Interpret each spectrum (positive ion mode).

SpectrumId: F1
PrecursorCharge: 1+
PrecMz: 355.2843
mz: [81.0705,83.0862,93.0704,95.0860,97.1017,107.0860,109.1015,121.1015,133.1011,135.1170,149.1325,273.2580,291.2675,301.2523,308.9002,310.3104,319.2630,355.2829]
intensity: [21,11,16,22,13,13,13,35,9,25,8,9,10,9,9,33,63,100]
label: ["C6H9+","C6H11+","C7H9+","C7H11+","C7H13+","C8H11+","C8H13+","C9H13+","C10H13+","C10H15+","C11H17+","C20H33+ (loss of CH6O4)",null,"C21H33O+ (loss of 3 H2O)",null,null,"C21H35O2+ (loss of 2 H2O)","C21H39O4+ (precursor)"]
Interpretation: Composition C21H39O4+; not identified further. (p = 1.00). Elutes at 10.0 min.

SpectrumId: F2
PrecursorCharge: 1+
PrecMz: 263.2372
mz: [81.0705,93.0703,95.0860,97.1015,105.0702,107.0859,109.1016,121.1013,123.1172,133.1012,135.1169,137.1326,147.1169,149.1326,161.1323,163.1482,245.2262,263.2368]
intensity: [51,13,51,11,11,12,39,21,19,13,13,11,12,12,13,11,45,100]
label: ["C6H9+","C7H9+","C7H11+","C7H13+","C8H9+","C8H11+","C8H13+","C9H13+","C9H15+","C10H13+","C10H15+","C10H17+","C11H15+","C11H17+","C12H17+","C12H19+","C18H29+ (loss of H2O)","C18H31O+ (precursor)"]
Interpretation: Composition C18H31O+; not identified further. Likely class: Fatty Acyls. (p = 1.00). Elutes at 10.0 min.

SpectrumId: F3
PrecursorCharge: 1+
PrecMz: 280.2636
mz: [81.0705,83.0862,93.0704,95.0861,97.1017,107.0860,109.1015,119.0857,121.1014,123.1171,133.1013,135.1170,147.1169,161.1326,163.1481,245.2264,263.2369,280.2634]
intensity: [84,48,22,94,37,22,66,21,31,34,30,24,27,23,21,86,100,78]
label: ["C6H9+","C6H11+","C7H9+","C7H11+","C7H13+","C8H11+","C8H13+","C9H11+","C9H13+","C9H15+","C10H13+","C10H15+","C11H15+",null,"C12H19+","C18H29+ (loss of H2O + NH3)","C18H31O+ (loss of NH3)","C18H34NO+ (precursor)"]
Interpretation: Composition C18H34NO+; not identified further. Likely class: Fatty Acyls. (p = 1.00). Elutes at 10.0 min.

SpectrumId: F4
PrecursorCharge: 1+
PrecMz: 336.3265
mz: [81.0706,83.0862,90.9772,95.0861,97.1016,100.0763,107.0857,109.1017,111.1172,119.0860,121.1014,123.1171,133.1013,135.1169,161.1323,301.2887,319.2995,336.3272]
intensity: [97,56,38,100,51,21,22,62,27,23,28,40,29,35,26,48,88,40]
label: ["C6H9+","C6H11+",null,"C7H11+","C7H13+","C5H10NO+","C8H11+","C8H13+","C8H15+","C9H11+","C9H13+","C9H15+","C10H13+","C10H15+","C12H17+","C22H37+ (loss of H2O + NH3)","C22H39O+ (loss of NH3)","C22H42NO+ (precursor)"]
Interpretation: Composition C22H42NO+; not identified further. (p = 0.99). Elutes at 10.0 min.

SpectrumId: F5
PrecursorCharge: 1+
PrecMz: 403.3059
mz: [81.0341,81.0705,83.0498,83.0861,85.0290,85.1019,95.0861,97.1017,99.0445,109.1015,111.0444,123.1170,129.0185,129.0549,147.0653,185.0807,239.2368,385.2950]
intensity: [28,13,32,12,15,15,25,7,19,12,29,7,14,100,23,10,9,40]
label: ["C5H5O+","C6H9+","C5H7O+","C6H11+","C4H5O2+","C6H13+","C7H11+","C7H13+","C5H7O2+","C8H13+","C6H7O2+","C9H15+","C5H5O4+","C6H9O3+","C6H11O4+","C9H13O4+","C16H31O+","C22H41O5+ (loss of H2O)"]
Interpretation: Ion C22H43O6+, likely [M+H]+ of C22H42O6; structure open. (p = 0.72). Elutes at 10.0 min.
Ranked candidates: Span 40, CCCCCCCCCCCCCCCC(=O)OCC(O)C1OCC(O)C1O as [M+H]+ 28%; CCCCCCCCCCCCCCCC(=O)OC(CO)C(O)C(O)C(O)CO as [M+H-H2O]+ 18%; CCCCCCCCCCCCCCCC(=O)OC(C(O)CO)C(O)C(O)CO as [M+H-H2O]+ 18%; 2,3,4,5,6-pentahydroxyhexyl hexadecanoate, CCCCCCCCCCCCCCCC(=O)OCC(O)C(O)C(O)C(O)CO as [M+H-H2O]+ 10%; something else 26%

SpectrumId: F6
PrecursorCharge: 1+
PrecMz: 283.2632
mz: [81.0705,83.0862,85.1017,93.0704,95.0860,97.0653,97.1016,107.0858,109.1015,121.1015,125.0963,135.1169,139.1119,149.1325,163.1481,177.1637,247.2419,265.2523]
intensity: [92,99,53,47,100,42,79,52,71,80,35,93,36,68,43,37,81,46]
label: ["C6H9+","C6H11+","C6H13+","C7H9+","C7H11+","C6H9O+","C7H13+","C8H11+","C8H13+","C9H13+","C8H13O+","C10H15+","C9H15O+","C11H17+",null,null,"C18H31+ (loss of 2 H2O)","C18H33O+ (loss of H2O)"]
Interpretation: Composition C18H35O2+; not identified further. (p = 1.00). Elutes at 10.0 min.

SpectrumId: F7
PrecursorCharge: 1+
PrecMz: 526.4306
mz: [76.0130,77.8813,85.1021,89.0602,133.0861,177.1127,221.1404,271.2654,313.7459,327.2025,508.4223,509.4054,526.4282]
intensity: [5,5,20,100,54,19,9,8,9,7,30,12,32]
label: [null,null,"C6H13+",null,null,null,null,null,null,"C14H31O8+","C27H58NO7+ (loss of H2O)","C27H57O8+ (loss of NH3)","C27H60NO8+ (precursor)"]
Interpretation: Composition C27H60NO8+; not identified further. Likely class: Organooxygen compounds. (p = 0.99). Elutes at 10.1 min.

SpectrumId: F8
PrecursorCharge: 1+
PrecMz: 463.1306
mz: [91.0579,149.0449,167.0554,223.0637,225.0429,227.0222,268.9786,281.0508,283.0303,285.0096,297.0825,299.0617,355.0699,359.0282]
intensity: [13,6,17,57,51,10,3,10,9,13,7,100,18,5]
label: ["C4H11S+",null,null,null,null,null,null,null,null,null,"C20H10FN2+","C16H13NO3S+•","C19H10F3N2O2+",null]
Interpretation: Composition C23H22F3N2O3S+; not identified further. (p = 0.92). Elutes at 10.1 min.

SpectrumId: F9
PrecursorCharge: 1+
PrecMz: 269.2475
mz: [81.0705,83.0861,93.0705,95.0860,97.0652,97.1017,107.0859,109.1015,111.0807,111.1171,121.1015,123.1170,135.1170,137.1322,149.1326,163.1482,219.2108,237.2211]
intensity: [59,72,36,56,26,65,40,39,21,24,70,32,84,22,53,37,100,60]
label: ["C6H9+","C6H11+","C7H9+","C7H11+","C6H9O+","C7H13+","C8H11+","C8H13+","C7H11O+","C8H15+","C9H13+","C9H15+","C10H15+","C10H17+",null,null,"C16H27+ (loss of CH6O2)","C16H29O+ (loss of CH4O)"]
Interpretation: Composition C17H33O2+; not identified further. Likely class: Fatty Acyls. (p = 1.00). Elutes at 10.1 min.
Ranked candidates for C17H34O3 [M+H-H2O]+: methyl 7-hydroxyhexadecanoate, CCCCCCCCCC(O)CCCCCC(=O)OC 7%; methyl 10-hydroxyhexadecanoate, CCCCCCC(O)CCCCCCCCC(=O)OC 7%; methyl 8-hydroxyhexadecanoate, CCCCCCCCC(O)CCCCCCC(=O)OC 6%; methyl 6-hydroxyhexadecanoate, CCCCCCCCCCC(O)CCCCC(=O)OC 5%; methyl 9-hydroxyhexadecanoate, CCCCCCCC(O)CCCCCCCC(=O)OC 3%; something else 72%

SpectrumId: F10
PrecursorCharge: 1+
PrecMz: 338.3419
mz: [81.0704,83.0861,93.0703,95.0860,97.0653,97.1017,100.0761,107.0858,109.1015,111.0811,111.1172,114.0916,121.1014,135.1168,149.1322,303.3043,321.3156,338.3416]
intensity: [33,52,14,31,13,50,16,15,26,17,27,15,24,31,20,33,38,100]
label: ["C6H9+","C6H11+","C7H9+","C7H11+","C6H9O+","C7H13+","C5H10NO+","C8H11+","C8H13+","C7H11O+","C8H15+","C6H12NO+","C9H13+","C10H15+","C11H17+","C22H39+ (loss of H2O + NH3)","C22H41O+ (loss of NH3)","C22H44NO+ (precursor)"]
Interpretation: Composition C22H44NO+; not identified further. Likely class: Fatty Acyls. (p = 1.00). Elutes at 10.2 min.

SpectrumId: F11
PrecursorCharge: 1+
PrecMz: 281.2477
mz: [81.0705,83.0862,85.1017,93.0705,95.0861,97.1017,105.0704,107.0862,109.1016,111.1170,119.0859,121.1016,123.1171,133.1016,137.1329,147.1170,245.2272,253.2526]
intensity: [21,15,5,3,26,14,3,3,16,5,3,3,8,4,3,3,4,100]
label: ["C6H9+","C6H11+","C6H13+",null,"C7H11+","C7H13+",null,null,"C8H13+","C8H15+",null,null,"C9H15+",null,null,null,null,"C17H33O+ (loss of CO)"]
Interpretation: Composition C18H33O2+; not identified further. (p = 1.00). Elutes at 10.2 min.

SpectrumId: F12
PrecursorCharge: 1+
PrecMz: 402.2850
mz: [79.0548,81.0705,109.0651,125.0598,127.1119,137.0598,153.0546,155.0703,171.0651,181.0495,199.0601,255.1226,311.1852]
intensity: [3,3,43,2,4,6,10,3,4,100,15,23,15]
label: [null,null,"C7H9O+",null,"C8H15O+","C8H9O2+","C8H9O3+",null,"C8H11O4+","C9H9O4+","C9H11O5+",null,null]
Interpretation: Ion C21H40NO6+, likely [M+NH4]+ of C21H36O6; structure open. (p = 0.97). Elutes at 10.2 min.
Ranked candidates for C21H36O6 [M+NH4]+: tributyl cyclohexane-1,2,4-tricarboxylate, CCCCOC(=O)C1CCC(C(=O)OCCCC)C(C(=O)OCCCC)C1 22%; tributyl cyclohexane-1,2,3-tricarboxylate, CCCCOC(=O)C1CCCC(C(=O)OCCCC)C1C(=O)OCCCC 13%; tributyl cyclohexane-1,3,5-tricarboxylate, CCCCOC(=O)C1CC(C(=O)OCCCC)CC(C(=O)OCCCC)C1 11%; tris(2-methylpropyl) cyclohexane-1,2,3-tricarboxylate, CC(C)COC(=O)C1CCCC(C(=O)OCC(C)C)C1C(=O)OCC(C)C 9%; tris(2-methylpropyl) cyclohexane-1,3,5-tricarboxylate, CC(C)COC(=O)C1CC(C(=O)OCC(C)C)CC(C(=O)OCC(C)C)C1 7%; something else 38%

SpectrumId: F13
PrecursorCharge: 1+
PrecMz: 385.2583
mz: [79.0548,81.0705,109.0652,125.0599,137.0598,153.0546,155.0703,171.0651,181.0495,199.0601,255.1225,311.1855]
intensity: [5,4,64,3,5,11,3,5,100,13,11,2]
label: ["C6H7+","C6H9+","C7H9O+",null,"C8H9O2+","C8H9O3+",null,"C8H11O4+","C9H9O4+","C9H11O5+","C13H19O5+",null]
Interpretation: Ion C21H37O6+, likely [M+H]+ of C21H36O6; structure open. (p = 0.97). Elutes at 10.2 min.
Ranked candidates for C21H36O6 [M+H]+: tributyl cyclohexane-1,2,3-tricarboxylate, CCCCOC(=O)C1CCCC(C(=O)OCCCC)C1C(=O)OCCCC 22%; tributyl cyclohexane-1,2,4-tricarboxylate, CCCCOC(=O)C1CCC(C(=O)OCCCC)C(C(=O)OCCCC)C1 15%; tris(2-methylpropyl) cyclohexane-1,2,3-tricarboxylate, CC(C)COC(=O)C1CCCC(C(=O)OCC(C)C)C1C(=O)OCC(C)C 9%; tributyl cyclohexane-1,3,5-tricarboxylate, CCCCOC(=O)C1CC(C(=O)OCCCC)CC(C(=O)OCCCC)C1 6%; tris(2-methylpropyl) cyclohexane-1,2,4-tricarboxylate, CC(C)COC(=O)C1CCC(C(=O)OCC(C)C)C(C(=O)OCC(C)C)C1 6%; something else 42%

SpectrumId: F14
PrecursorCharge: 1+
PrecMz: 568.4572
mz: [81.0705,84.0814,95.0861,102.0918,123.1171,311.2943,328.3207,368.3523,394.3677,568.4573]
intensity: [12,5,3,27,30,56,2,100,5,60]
label: ["C6H9+","C5H10N+",null,"C5H12NO+","C9H15+","C20H39O2+",null,"C23H46NO2+","C25H48NO2+","C33H62NO6+ (precursor)"]
Interpretation: Composition C33H62NO6+; not identified further. Likely class: Fatty Acyls. (p = 0.99). Elutes at 10.2 min.

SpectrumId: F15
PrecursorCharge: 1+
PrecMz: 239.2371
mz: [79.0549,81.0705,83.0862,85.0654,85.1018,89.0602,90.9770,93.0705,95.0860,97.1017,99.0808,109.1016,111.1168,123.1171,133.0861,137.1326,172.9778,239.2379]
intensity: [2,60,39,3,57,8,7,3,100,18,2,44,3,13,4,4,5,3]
label: [null,"C6H9+","C6H11+",null,"C6H13+",null,null,null,"C7H11+","C7H13+",null,"C8H13+",null,"C9H15+",null,null,null,"C16H31O+ (precursor)"]
Interpretation: Composition C16H31O+; not identified further. Likely class: Fatty Acyls. (p = 1.00). Elutes at 10.2 min.

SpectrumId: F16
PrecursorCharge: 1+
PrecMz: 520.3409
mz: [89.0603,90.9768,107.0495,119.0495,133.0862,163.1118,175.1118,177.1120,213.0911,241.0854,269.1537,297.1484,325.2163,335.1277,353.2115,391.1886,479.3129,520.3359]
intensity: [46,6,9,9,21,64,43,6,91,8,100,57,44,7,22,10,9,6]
label: [null,null,"C7H7O+","C8H7O+",null,"C11H15O+","C12H15O+",null,"C14H13O2+",null,"C18H21O2+","C19H21O3+","C22H29O2+","C21H19O4+","C23H29O3+",null,null,null]
Interpretation: Ion C33H46NO4+, likely [M+NH4]+ of C33H42O4; structure open. (p = 0.90). Elutes at 10.2 min.

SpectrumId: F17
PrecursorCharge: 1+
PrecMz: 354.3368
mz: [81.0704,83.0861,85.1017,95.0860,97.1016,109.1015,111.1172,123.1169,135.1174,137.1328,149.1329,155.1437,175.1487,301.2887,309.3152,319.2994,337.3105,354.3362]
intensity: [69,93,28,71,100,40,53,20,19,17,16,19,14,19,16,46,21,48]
label: ["C6H9+","C6H11+","C6H13+","C7H11+","C7H13+","C8H13+","C8H15+","C9H15+","C10H15+",null,"C11H17+",null,null,null,null,"C22H39O+ (loss of H2O + NH3)","C22H41O2+ (loss of NH3)","C22H44NO2+ (precursor)"]
Interpretation: Level 3: related to the [M+H]+ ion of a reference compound, NCCCCCCCCCCCCCCCC(=O)C1CCCCC1, with +O (+15.9949 Da). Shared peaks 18, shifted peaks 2. Formula C22H43NO2, [M+H]+. The link is tentative. Elutes at 10.3 min.

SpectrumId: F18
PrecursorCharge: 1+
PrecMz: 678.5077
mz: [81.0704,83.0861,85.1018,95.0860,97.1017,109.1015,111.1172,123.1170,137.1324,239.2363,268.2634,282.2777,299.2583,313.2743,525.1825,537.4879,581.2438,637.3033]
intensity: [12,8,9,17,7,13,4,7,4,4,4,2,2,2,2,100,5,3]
label: ["C6H9+","C6H11+","C6H13+","C7H11+","C7H13+","C8H13+","C8H15+","C9H15+",null,null,"C17H34NO+",null,null,null,null,"C34H65O4+",null,null]
Interpretation: Fragments are those of a phosphatidylethanolamine. Mass fits PE 31:0, C36H72NO8P, as [M+H]+. Elutes at 10.3 min.

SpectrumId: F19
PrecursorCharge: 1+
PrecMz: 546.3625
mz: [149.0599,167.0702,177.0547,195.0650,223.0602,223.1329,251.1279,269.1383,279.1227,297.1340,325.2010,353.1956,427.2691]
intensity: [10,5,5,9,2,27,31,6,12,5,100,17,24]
label: ["C9H9O2+","C9H11O3+","C10H9O3+","C10H11O4+",null,"C13H19O3+","C14H19O4+","C14H21O5+","C15H19O5+","C15H21O6+","C18H29O5+",null,"C23H39O7+"]
Interpretation: Ion C28H52NO9+, likely [M+NH4]+ of C28H48O9; structure open. Likely class: Carboxylic acids and derivatives. (p = 0.94). Elutes at 10.4 min.

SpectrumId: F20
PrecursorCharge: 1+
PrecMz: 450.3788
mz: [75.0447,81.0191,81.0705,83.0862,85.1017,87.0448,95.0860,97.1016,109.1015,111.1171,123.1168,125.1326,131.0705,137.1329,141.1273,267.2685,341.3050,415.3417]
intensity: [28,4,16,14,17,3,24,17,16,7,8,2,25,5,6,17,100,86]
label: ["C3H7O2+","CH5O4+","C6H9+","C6H11+","C6H13+",null,"C7H11+","C7H13+","C8H13+","C8H15+","C9H15+",null,"C6H11O3+","C10H17+","C9H17O+",null,"C21H41O3+","C24H47O5+ (loss of H2O + NH3)"]
Interpretation: Ion C24H52NO6+, likely [M+NH4]+ of C24H48O6; structure open. Likely class: Glycerolipids. (p = 1.00). Elutes at 10.4 min.
Ranked candidates for C24H48O6 [M+NH4]+: 3-(2,3-Dihydroxypropoxy)-2-hydroxypropyl stearate, CCCCCCCCCCCCCCCCCC(=O)OCC(O)COCC(O)CO 49%; CCCCCCCCCCCCCCCCCC(=O)OC(CO)COCC(O)CO 9%; CC(C)CCCCCCCCCCCCCCC(=O)OCC(O)COCC(O)CO 7%; [2-(2,3-dihydroxypropoxy)-3-hydroxypropyl] octadecanoate, CCCCCCCCCCCCCCCCCC(=O)OCC(CO)OCC(O)CO 4%; something else 31%

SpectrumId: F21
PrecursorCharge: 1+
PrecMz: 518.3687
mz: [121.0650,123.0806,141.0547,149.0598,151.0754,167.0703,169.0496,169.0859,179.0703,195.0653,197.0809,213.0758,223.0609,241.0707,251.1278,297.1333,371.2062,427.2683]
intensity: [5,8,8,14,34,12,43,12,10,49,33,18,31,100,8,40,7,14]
label: ["C8H9O+","C8H11O+","C7H9O3+","C9H9O2+","C9H11O2+","C9H11O3+","C8H9O4+","C9H13O3+","C10H11O3+","C10H11O4+","C10H13O4+","C10H13O5+","C11H11O5+","C11H13O6+","C14H19O4+",null,null,null]
Interpretation: Ion C27H52NO8+, likely [M+NH4]+ of C27H48O8; structure open. (p = 0.95). Elutes at 10.5 min.

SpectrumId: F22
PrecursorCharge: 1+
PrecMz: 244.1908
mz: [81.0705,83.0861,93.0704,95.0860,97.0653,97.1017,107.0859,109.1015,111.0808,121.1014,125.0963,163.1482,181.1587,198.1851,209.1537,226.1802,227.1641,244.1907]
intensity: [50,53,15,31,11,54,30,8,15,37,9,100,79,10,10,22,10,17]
label: ["C6H9+","C6H11+","C7H9+","C7H11+","C6H9O+","C7H13+","C8H11+","C8H13+","C7H11O+","C9H13+","C8H13O+","C12H19+ (loss of CH7NO3)","C12H21O+ (loss of CH5NO2)","C12H24NO+ (loss of CH2O2)","C13H21O2+ (loss of H2O + NH3)","C13H24NO2+ (loss of H2O)","C13H23O3+ (loss of NH3)","C13H26NO3+ (precursor)"]
Interpretation: Composition C13H26NO3+; not identified further. (p = 1.00). Elutes at 10.5 min.

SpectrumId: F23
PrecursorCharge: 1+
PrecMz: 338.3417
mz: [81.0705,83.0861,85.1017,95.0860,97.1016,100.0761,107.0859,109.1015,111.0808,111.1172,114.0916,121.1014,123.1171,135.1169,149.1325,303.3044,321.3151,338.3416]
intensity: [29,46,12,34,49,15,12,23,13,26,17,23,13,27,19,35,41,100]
label: ["C6H9+","C6H11+","C6H13+","C7H11+","C7H13+","C5H10NO+","C8H11+","C8H13+","C7H11O+","C8H15+","C6H12NO+","C9H13+","C9H15+","C10H15+","C11H17+","C22H39+ (loss of H2O + NH3)","C22H41O+ (loss of NH3)","C22H44NO+ (precursor)"]
Interpretation: Composition C22H44NO+; not identified further. Likely class: Fatty Acyls. (p = 1.00). Elutes at 10.5 min.

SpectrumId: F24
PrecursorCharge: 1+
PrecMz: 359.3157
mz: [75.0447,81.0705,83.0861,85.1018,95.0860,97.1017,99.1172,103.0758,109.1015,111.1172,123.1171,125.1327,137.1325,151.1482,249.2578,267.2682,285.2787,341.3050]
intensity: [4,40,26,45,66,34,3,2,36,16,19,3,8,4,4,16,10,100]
label: ["C3H7O2+","C6H9+","C6H11+","C6H13+","C7H11+","C7H13+","C7H15+","C5H11O2+","C8H13+","C8H15+","C9H15+","C9H17+","C10H17+","C11H19+","C18H33+","C18H35O+ (loss of C3H8O3)","C18H37O2+ (loss of C3H6O2)","C21H41O3+ (loss of H2O)"]
Interpretation: [M+H]+ of C21H42O4. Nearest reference: MG 18:0; the fit is partial. Branching and the place of the chain on the backbone are not determined. Compound class: monoacylglycerol. Elutes at 10.6 min.

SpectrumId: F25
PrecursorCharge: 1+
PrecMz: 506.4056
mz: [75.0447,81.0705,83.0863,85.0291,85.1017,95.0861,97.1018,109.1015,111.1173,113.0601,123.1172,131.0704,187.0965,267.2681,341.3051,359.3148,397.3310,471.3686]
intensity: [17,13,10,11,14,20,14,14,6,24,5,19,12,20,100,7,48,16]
label: ["C3H7O2+","C6H9+","C6H11+","C4H5O2+","C6H13+","C7H11+","C7H13+","C8H13+","C8H15+","C6H9O2+","C9H15+","C6H11O3+","C9H15O4+","C18H35O+","C21H41O3+",null,"C24H45O4+","C27H51O6+ (loss of H2O + NH3)"]
Interpretation: Ion C27H56NO7+, likely [M+NH4]+ of C27H52O7; structure open. Likely class: Glycerolipids. (p = 1.00). Elutes at 10.7 min.

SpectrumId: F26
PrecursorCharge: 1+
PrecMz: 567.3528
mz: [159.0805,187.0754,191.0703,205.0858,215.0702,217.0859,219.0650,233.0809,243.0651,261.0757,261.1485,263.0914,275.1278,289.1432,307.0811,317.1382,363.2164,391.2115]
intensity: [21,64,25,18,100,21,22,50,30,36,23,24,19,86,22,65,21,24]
label: ["C11H11O+","C12H11O2+","C11H11O3+","C12H13O3+","C13H11O3+","C13H13O3+","C12H11O4+","C13H13O4+","C14H11O4+","C14H13O5+","C16H21O3+","C14H15O5+","C16H19O4+","C17H21O4+","C15H15O7+",null,"C21H31O5+","C22H31O6+"]
Interpretation: Best formula C31H50O9 as [M+H]+; not identified further. Elutes at 10.8 min.

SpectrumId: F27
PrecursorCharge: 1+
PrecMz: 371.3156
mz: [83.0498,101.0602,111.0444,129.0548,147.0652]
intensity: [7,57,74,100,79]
label: ["C5H7O+","C5H9O2+","C6H7O2+","C6H9O3+","C6H11O4+"]
Interpretation: [M+H]+, C22H42O4, C(CC)CC(CC)COC(=O)CCCCC(=O)OCC(CC)CCCC, Di(2-ethylhexyl) adipate [level 2] A positional isomer or stereoisomer could give the same spectrum. Class: Lipids and lipid-like molecules / Fatty Acyls. Elutes at 10.8 min.

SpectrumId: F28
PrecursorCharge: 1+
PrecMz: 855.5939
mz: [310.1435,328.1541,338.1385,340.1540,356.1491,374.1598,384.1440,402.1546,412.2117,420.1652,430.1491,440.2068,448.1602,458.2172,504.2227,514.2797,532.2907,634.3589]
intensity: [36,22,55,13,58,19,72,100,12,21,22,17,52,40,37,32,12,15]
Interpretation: Not annotated. Elutes at 10.9 min.

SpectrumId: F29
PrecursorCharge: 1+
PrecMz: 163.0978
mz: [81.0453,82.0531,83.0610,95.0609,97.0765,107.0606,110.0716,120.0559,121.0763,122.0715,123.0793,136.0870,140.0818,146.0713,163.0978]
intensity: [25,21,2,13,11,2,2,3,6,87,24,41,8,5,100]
label: ["C4H5N2+ (loss of C4H6N2)",null,null,"C5H7N2+ (loss of C3H4N2)","C5H9N2+ (loss of C3H2N2)",null,null,null,"C7H9N2+ (loss of CH2N2)","C6H8N3+ (loss of C2H3N)","C6H9N3+•","C7H10N3+ (loss of HCN)",null,"C8H8N3+ (loss of NH3)","C8H11N4+ (precursor)"]
Interpretation: Composition C8H11N4+; not identified further. (p = 1.00). Elutes at 11.0 min.

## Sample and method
Sample origin: Mus musculus
Instrument: Q Exactive
Preparation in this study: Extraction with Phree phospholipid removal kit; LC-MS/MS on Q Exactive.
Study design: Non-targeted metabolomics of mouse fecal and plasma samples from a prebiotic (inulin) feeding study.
Sample: treatment: inulin prebiotic; extract: Phree phospholipid removal kit
Study: Plasma and Fecal Samples
